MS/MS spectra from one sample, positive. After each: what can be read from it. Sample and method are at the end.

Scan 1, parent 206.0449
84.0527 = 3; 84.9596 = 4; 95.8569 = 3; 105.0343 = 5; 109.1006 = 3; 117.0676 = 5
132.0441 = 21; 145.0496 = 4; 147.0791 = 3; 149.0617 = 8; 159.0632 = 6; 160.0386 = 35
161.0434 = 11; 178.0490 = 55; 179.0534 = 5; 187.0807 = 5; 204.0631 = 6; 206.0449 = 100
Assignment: Ion formula C10H8NO4+; adduct and structure open. tR 1.4 min.
Ranked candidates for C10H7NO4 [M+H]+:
  26% xanthurenic acid, O=C(O)c1cc(O)c2cccc(O)c2n1
  10% 6-hydroxykynurenic acid, O=C(O)c1cc(=O)c2cc(O)ccc2[nH]1
  64% not listed

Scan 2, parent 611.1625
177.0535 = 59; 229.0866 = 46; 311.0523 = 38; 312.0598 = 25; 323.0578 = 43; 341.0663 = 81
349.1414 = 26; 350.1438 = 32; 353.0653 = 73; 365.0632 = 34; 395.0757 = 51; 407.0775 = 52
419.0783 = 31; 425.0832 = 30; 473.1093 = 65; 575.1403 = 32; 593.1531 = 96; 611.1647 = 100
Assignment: Best formula C26H23FN8O9 as [M+H]+; not identified further. tR 1.6 min.

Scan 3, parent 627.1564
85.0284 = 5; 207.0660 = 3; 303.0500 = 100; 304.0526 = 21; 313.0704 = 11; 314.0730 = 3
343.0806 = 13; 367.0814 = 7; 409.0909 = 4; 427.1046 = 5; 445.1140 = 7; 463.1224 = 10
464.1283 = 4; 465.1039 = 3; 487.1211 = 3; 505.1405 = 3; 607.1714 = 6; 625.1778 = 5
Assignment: Ion formula C27H31O17+; adduct and structure open. Likely class: Flavonoids. tR 2.1 min.

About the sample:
Sample origin: Citrus sinensis
Mass spectrometer: maXis 4G
Preparation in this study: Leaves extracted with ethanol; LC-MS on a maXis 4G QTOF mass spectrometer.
Sample: method: maXis 4G LC-MS; extract: ethanol; material: leaf
Project: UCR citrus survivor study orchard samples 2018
